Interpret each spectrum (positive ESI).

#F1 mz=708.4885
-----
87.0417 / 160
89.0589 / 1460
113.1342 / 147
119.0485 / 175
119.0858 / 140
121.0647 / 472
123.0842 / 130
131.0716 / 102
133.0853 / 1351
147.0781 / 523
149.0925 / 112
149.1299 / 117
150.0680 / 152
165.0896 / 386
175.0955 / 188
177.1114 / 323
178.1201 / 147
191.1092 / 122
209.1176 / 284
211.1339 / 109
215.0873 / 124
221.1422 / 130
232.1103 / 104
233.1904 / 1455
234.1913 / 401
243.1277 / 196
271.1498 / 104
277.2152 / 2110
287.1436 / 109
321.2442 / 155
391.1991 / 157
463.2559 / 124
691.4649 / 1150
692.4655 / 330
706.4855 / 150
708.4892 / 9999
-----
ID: Likely formula C36H66O12 ([M+NH4]+, ion C36H70NO12+). (p = 0.95). RT = 12.5 min.
Structure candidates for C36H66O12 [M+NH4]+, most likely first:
  Octoxynol-11, CC(C)(C)CC(C)(C)c1ccc(OCCOCCOCCOCCOCCOCCOCCOCCOCCOCCOCCO)cc1, p=0.57
  CCCCCCCCc1ccc(OCCOCCOCCOCCOCCOCCOCCOCCOCCOCCOCCO)cc1, p=0.08
  something else, p=0.35
Assigned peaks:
  89.0589 C4H9O2+
  119.0485 C8H7O+
  119.0858 C9H11+
  121.0647 C8H9O+
  133.0853 C6H13O3+
  165.0896 C10H13O2+
  175.0955 C8H15O4+
  177.1114 C8H17O4+
  209.1176 C12H17O3+
  232.1103 C17H14N+
  233.1904 C16H25O+
  277.2152 C18H29O2+
  287.1436 C21H19O+
  463.2559 C22H39O10+
  691.4649 C36H67O12+

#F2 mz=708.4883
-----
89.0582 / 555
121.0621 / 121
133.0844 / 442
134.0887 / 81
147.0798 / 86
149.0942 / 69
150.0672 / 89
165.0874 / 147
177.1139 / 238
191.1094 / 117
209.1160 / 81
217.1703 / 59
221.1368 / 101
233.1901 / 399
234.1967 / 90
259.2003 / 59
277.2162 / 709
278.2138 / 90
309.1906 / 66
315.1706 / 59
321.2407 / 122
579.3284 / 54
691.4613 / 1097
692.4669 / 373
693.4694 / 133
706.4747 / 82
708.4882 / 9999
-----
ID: Composition C36H70NO12+; not identified further. Class: Benzene and substituted derivatives. (p = 0.97). RT = 12.4 min.
Assigned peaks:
  89.0582 C4H9O2+
  133.0844 C6H13O3+
  147.0798 C10H11O+
  149.0942 C10H13O+
  209.1160 C12H17O3+
  221.1368 C10H21O5+
  233.1901 C16H25O+
  277.2162 C18H29O2+
  309.1906 C14H29O7+
  315.1706 C23H23O+
  321.2407 C20H33O3+
  691.4613 C36H67O12+
  708.4882 precursor

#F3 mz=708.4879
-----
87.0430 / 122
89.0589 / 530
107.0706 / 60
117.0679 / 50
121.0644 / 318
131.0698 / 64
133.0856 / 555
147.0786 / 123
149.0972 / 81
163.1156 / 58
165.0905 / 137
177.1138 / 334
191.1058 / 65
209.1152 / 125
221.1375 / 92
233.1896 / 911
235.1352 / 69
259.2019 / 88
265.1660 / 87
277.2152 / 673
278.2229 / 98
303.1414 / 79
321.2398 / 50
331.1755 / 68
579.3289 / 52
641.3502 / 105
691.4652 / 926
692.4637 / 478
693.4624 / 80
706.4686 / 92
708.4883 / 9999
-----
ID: Composition C36H70NO12+; not identified further. (p = 0.98). RT = 12.4 min.
Assigned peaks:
  87.0430 C4H7O2+
  89.0589 C4H9O2+
  107.0706 C4H11O3+
  117.0679 C9H9+
  121.0644 C8H9O+
  131.0698 C6H11O3+
  133.0856 C6H13O3+
  147.0786 C10H11O+
  165.0905 C10H13O2+
  191.1058 C12H15O2+
  209.1152 C12H17O3+
  221.1375 C10H21O5+
  233.1896 C16H25O+
  277.2152 C18H29O2+
  303.1414 C14H23O7+
  321.2398 C20H33O3+
  331.1755 C16H27O7+
  691.4652 C36H67O12+
  708.4883 precursor

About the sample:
Organism or sample type: Citrus sinensis
MS platform: maXis 4G
Extract: ethanol (100%)
Material: leaf
Dataset: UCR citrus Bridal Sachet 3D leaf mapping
